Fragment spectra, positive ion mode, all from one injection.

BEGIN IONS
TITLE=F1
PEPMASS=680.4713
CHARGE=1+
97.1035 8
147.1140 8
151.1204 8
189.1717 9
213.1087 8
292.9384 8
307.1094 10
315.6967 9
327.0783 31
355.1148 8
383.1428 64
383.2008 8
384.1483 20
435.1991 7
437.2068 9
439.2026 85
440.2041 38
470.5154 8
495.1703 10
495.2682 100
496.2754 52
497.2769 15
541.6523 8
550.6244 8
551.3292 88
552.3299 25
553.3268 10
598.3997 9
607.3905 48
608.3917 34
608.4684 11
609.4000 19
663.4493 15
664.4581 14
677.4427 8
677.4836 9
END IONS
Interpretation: The ion is C42H67NO4P+. Observed at 503 s.
Assigned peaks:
383.1428 = C22H24O4P+
439.2026 = C26H32O4P+
495.2682 = C30H40O4P+
551.3292 = C34H48O4P+
598.3997 = C36H57NO4P+ (C6H10 lost)
607.3905 = C38H56O4P+ (C4H11N lost)
608.3917 = C37H55NO4P+ (C5H12 lost)
663.4493 = C42H64O4P+ (NH3 lost)
664.4581 = C41H63NO4P+ (CH4 lost)

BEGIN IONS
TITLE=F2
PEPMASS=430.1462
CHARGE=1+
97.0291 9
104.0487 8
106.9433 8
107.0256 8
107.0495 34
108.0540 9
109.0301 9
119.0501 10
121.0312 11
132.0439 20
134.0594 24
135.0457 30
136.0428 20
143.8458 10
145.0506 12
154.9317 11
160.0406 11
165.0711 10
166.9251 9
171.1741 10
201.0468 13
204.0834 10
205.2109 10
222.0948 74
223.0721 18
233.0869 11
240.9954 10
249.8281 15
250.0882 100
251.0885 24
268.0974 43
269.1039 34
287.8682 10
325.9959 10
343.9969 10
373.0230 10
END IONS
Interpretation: The ion is C22H24NO8+. Observed at 241 s.
Assigned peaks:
97.0291 = C5H5O2+
104.0487 = C7H6N+
107.0495 = C7H7O+
109.0301 = C6H5O2+
119.0501 = C8H7O+
132.0439 = C8H6NO+
134.0594 = C8H8NO+
135.0457 = C8H7O2+
145.0506 = C6H9O4+
160.0406 = C9H6NO2+
165.0711 = C13H9+
204.0834 = C15H10N+
250.0882 = C16H12NO2+
251.0885 = C20H11+
268.0974 = C16H14NO3+
269.1039 = C13H17O6+

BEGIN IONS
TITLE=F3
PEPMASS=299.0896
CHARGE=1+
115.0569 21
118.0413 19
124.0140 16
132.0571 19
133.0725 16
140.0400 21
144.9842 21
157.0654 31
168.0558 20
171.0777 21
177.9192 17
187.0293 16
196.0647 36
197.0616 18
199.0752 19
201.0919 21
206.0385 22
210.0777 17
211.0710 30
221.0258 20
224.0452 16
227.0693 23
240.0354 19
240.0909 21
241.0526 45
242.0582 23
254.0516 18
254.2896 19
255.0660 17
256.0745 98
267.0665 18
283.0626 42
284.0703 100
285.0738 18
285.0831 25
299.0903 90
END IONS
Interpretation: The ion is C17H15O5+. Observed at 283 s.
Assigned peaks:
157.0654 = C11H9O+
197.0616 = C13H9O2+
199.0752 = C13H11O2+
201.0919 = C13H13O2+ (C4H2O3 lost)
227.0693 = C14H11O3+ (C3H4O2 lost)
241.0526 = C14H9O4+ (C3H6O lost)
255.0660 = C15H11O4+ (C2H4O lost)
267.0665 = C16H11O4+ (CH4O lost)
283.0626 = C16H11O5+ (CH4 lost)
299.0903 = C17H15O5+ precursor

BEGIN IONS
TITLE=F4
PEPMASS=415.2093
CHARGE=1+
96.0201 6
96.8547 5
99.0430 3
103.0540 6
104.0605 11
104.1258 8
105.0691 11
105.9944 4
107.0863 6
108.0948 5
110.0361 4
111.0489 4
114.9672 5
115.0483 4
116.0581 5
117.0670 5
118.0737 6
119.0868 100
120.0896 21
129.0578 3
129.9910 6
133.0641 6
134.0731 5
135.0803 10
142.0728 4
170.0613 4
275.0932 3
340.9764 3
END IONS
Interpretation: Best ion formula, uncertain: C24H31O6+. Observed at 321 s.
Assigned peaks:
103.0540 = C8H7+
105.0691 = C8H9+
107.0863 = C8H11+
119.0868 = C9H11+
133.0641 = C9H9O+
135.0803 = C9H11O+

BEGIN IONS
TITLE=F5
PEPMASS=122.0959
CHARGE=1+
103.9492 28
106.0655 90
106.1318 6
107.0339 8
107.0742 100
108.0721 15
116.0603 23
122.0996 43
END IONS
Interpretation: Likely formula C8H11N ([M+H]+, ion C8H12N+). Observed at 493 s.
Possible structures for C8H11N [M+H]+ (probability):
N,N-Dimethylaniline, CN(C)c1ccccc1 35%
2,4,6-Trimethylpyridine, Cc1cc(C)nc(C)c1 11%
not listed 54%
Assigned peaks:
106.0655 = C7H8N+ (CH4 lost)

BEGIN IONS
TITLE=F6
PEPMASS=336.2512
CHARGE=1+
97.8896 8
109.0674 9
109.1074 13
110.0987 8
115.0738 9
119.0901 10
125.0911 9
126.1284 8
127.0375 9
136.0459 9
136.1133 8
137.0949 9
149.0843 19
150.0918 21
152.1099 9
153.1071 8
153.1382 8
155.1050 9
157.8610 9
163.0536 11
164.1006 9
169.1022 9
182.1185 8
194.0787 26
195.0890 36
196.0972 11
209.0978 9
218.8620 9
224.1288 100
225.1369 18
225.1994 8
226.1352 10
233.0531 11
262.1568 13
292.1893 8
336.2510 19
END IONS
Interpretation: The ion is C20H34NO3+. Observed at 424 s.
Assigned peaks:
115.0738 = C6H11O2+
126.1284 = C8H16N+
127.0375 = C6H7O3+
136.1133 = C9H14N+
137.0949 = C9H13O+
150.0918 = C9H12NO+
169.1022 = C13H13+
182.1185 = C10H16NO2+
196.0972 = C10H14NO3+
224.1288 = C12H18NO3+
292.1893 = C17H26NO3+ (C3H8 lost)
336.2510 = C20H34NO3+ precursor

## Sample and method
Instrument: maXis
Preparation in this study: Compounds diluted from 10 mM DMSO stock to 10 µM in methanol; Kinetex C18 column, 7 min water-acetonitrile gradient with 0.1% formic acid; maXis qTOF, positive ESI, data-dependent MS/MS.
Material: natural product library compound MLS000697739
Run type: standard
Method: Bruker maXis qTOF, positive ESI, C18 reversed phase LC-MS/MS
Title: NIH Natural Products Library
